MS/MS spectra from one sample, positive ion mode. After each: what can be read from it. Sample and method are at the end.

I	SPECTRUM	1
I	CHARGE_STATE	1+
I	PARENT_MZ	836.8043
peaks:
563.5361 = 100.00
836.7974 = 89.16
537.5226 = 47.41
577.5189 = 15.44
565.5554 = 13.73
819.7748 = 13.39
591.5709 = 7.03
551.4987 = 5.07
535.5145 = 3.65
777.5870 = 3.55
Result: [M+NH4]+ of C53H102O5. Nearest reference: TG O-50:1; the fit is partial. Retention 657 s.
Fragment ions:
- 836.7974 = C53H106NO5+ (precursor)
- 565.5554 = C37H73O3+
- 563.5361 = C37H71O3+
- 537.5226 = C35H69O3+

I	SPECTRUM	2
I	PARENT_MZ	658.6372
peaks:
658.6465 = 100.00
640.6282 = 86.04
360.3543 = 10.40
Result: Not annotated. Retention 557 s.

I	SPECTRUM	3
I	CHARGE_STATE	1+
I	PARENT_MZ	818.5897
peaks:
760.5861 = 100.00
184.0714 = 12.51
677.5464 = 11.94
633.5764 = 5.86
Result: Likely formula C44H84NO10P ([M+H]+, ion C44H85NO10P+). Retention 409 s.
Fragment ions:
- 760.5861 = C42H83NO8P+ loss of C2H2O2
- 677.5464 = C38H78O7P+

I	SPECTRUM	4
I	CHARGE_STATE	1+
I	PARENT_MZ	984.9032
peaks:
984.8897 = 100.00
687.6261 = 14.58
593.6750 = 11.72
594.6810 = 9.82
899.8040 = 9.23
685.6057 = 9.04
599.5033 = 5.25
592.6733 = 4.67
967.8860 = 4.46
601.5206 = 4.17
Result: The ion is C63H118NO6+. Class: Glycerolipids. Retention 668 s.
Fragment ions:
- 984.8897 = C63H118NO6+ (precursor)
- 967.8860 = C63H117NO5+•
- 899.8040 = C58H107O6+ loss of C5H11N
- 687.6261 = C45H83O4+
- 601.5206 = C39H69O4+
- 599.5033 = C39H67O4+
- 592.6733 = C41H86N+

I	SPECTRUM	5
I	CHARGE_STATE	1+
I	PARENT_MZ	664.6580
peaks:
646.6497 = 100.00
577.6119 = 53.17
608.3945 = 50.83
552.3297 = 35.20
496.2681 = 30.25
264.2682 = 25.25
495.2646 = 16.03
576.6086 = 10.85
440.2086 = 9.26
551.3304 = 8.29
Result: Likely formula C43H85NO3 ([M+H]+, ion C43H86NO3+). Retention 548 s.
Fragment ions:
- 646.6497 = C43H84NO2+ loss of H2O
- 576.6086 = C39H78NO+ loss of C4H8O2
- 264.2682 = C18H34N+

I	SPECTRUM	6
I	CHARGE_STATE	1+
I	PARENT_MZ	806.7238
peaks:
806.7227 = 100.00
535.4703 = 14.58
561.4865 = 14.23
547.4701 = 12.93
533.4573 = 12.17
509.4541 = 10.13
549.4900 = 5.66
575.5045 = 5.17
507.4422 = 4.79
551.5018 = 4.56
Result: The ion is C50H96NO6+. Retention 600 s.
Fragment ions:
- 806.7227 = C50H96NO6+ (precursor)
- 575.5045 = C37H67O4+
- 561.4865 = C36H65O4+
- 551.5018 = C35H67O4+
- 549.4900 = C35H65O4+
- 547.4701 = C35H63O4+
- 535.4703 = C34H63O4+
- 533.4573 = C34H61O4+
- 509.4541 = C32H61O4+
- 507.4422 = C32H59O4+

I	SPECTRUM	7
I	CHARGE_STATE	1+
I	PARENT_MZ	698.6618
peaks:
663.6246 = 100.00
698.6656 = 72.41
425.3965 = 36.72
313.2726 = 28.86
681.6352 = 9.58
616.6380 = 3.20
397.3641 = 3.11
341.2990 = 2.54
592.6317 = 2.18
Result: Level 3: DG 16:0_24:0 | C43H84O5 | [M+NH4]+. Retention 575 s.
Fragment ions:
- 698.6656 = C43H88NO5+ (precursor)
- 681.6352 = C43H85O5+ loss of NH3
- 663.6246 = C43H83O4+ loss of H2O + NH3
- 425.3965 = C27H53O3+
- 313.2726 = C19H37O3+

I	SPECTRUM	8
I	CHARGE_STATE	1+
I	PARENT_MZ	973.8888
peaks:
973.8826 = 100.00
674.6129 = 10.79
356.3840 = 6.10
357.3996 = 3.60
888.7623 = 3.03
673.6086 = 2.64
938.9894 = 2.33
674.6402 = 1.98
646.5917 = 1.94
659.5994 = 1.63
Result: The ion is C61H117N2O6+. This ion alone may not settle the call. Retention 666 s.
Fragment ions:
- 973.8826 = C61H117N2O6+ (precursor)
- 674.6402 = C44H84NO3+
- 659.5994 = C43H79O4+
- 646.5917 = C42H78O4+•

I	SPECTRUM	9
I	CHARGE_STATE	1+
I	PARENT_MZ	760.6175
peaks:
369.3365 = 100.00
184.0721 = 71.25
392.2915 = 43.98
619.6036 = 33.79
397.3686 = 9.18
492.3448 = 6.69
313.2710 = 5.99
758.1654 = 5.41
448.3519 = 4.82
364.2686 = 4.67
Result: The ion is C43H87NO7P+. Class: Glycerophospholipids. Retention 516 s.
Fragment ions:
- 619.6036 = C41H79O3+
- 492.3448 = C25H51NO6P+
- 448.3519 = C24H51NO4P+
- 397.3686 = C25H49O3+
- 392.2915 = C20H43NO4P+
- 369.3365 = C23H45O3+
- 184.0721 = C5H15NO4P+

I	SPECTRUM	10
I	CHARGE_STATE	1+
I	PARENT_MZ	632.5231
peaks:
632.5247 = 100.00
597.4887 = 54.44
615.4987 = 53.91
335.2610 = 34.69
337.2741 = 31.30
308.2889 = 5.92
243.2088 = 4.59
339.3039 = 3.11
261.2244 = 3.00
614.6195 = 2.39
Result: The ion is C39H70NO5+. Retention 417 s.
Fragment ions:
- 632.5247 = C39H70NO5+ (precursor)
- 615.4987 = C39H67O5+ loss of NH3
- 597.4887 = C39H65O4+ loss of H2O + NH3
- 339.3039 = C25H39+
- 337.2741 = C21H37O3+
- 335.2610 = C24H33N+•

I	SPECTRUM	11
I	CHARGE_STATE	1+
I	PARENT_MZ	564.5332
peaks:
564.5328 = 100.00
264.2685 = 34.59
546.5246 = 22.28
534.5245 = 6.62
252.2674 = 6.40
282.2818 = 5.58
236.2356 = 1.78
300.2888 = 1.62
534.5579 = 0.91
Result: The ion is C36H70NO3+. Class: Sphingolipids. Retention 396 s.
Fragment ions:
- 564.5328 = C36H70NO3+ (precursor)
- 546.5246 = C36H68NO2+ loss of H2O
- 534.5245 = C35H68NO2+ loss of CH2O
- 300.2888 = C18H38NO2+
- 264.2685 = C18H34N+
- 252.2674 = C17H34N+
- 236.2356 = C16H30N+

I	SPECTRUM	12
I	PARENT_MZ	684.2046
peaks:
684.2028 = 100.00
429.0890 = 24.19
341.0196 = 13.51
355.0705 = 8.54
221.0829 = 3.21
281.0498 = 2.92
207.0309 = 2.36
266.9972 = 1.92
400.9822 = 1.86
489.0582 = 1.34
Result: No confident match or formula. Retention 484 s.

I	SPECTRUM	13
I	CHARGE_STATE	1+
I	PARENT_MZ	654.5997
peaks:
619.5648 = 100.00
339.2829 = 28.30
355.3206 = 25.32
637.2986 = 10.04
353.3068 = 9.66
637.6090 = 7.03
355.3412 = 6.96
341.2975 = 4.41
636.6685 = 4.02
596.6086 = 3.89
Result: Likely formula C40H76O5 ([M+NH4]+, ion C40H80NO5+). Class: Glycerolipids. Retention 522 s.
Fragment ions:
- 619.5648 = C40H75O4+ loss of H2O + NH3
- 355.3206 = C22H43O3+

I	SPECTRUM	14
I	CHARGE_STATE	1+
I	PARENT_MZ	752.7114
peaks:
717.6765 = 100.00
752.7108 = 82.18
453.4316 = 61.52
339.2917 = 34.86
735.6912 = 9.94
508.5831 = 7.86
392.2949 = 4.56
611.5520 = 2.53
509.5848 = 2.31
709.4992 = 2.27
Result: The ion is C47H94NO5+. Class: Glycerolipids. Retention 598 s.
Fragment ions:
- 752.7108 = C47H94NO5+ (precursor)
- 717.6765 = C47H89O4+ loss of H2O + NH3
- 508.5831 = C35H74N+
- 453.4316 = C29H57O3+
- 339.2917 = C24H37N+•

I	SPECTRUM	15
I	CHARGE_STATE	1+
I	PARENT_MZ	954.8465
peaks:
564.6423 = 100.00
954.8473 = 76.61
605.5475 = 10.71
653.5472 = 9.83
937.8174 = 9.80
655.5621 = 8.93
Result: The ion is C61H112NO6+. Class: Glycerolipids. Retention 645 s.
Fragment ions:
- 954.8473 = C61H112NO6+ (precursor)
- 937.8174 = C61H109O6+ loss of NH3
- 655.5621 = C43H75O4+
- 653.5472 = C43H73O4+
- 605.5475 = C39H73O4+
- 564.6423 = C39H82N+

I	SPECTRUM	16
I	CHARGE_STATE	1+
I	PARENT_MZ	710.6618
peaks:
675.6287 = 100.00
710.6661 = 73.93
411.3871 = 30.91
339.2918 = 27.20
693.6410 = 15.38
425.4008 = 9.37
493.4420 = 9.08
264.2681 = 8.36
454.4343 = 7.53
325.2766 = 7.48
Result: The ion is C44H88NO5+. Retention 570 s.
Fragment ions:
- 710.6661 = C44H88NO5+ (precursor)
- 693.6410 = C44H85O5+ loss of NH3
- 675.6287 = C44H83O4+ loss of H2O + NH3
- 425.4008 = C27H53O3+
- 339.2918 = C24H37N+•
- 264.2681 = C18H34N+

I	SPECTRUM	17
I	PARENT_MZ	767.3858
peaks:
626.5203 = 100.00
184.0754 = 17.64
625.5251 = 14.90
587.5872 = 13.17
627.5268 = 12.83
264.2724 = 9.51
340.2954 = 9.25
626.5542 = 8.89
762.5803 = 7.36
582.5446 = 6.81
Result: Unknown. Retention 405 s.

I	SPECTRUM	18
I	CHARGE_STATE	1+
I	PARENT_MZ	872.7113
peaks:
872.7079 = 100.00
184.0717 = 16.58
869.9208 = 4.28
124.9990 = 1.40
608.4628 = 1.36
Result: The ion is C50H99NO8P+. Retention 527 s.
Fragment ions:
- 872.7079 = C50H99NO8P+ (precursor)
- 608.4628 = C32H67NO7P+
- 184.0717 = C9H12O4+•
- 124.9990 = C2H6O4P+

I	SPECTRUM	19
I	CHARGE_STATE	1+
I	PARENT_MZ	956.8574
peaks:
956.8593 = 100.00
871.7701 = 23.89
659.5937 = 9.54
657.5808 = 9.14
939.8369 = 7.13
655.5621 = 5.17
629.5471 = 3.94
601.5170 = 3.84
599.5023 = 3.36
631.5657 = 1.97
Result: Likely formula C61H110O6 ([M+NH4]+, ion C61H114NO6+). Retention 655 s.
Fragment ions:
- 956.8593 = C61H114NO6+ (precursor)
- 939.8369 = C61H111O6+ loss of NH3
- 871.7701 = C56H103O6+ loss of C5H11N
- 659.5937 = C43H79O4+
- 657.5808 = C43H77O4+
- 655.5621 = C43H75O4+
- 631.5657 = C41H75O4+
- 629.5471 = C41H73O4+
- 601.5170 = C39H69O4+
- 599.5023 = C39H67O4+

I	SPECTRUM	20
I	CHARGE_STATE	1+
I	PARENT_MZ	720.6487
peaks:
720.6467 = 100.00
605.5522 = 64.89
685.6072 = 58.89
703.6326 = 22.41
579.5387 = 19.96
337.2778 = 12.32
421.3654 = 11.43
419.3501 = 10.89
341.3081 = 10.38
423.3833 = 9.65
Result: The ion is C45H86NO5+. Class: Glycerolipids. Retention 542 s.
Fragment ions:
- 720.6467 = C45H86NO5+ (precursor)
- 423.3833 = C27H51O3+
- 421.3654 = C27H49O3+
- 419.3501 = C27H47O3+
- 341.3081 = C24H39N+•
- 337.2778 = C24H35N+•

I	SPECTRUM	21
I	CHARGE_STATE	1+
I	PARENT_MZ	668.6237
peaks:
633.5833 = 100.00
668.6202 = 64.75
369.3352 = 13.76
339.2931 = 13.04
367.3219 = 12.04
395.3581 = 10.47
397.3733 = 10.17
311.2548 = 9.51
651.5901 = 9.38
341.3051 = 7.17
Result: Likely formula C41H78O5 ([M+NH4]+, ion C41H82NO5+). Retention 538 s.
Fragment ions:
- 668.6202 = C41H82NO5+ (precursor)
- 651.5901 = C41H79O5+ loss of NH3
- 633.5833 = C41H77O4+ loss of H2O + NH3
- 369.3352 = C23H45O3+
- 367.3219 = C23H43O3+
- 341.3051 = C21H41O3+
- 339.2931 = C24H37N+•

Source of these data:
Organism or sample type: Mus musculus
Material: dorsal root ganglia
Strain: C57BL/6
Time: 16 weeks of age
Treatment: high-fat diet
Project: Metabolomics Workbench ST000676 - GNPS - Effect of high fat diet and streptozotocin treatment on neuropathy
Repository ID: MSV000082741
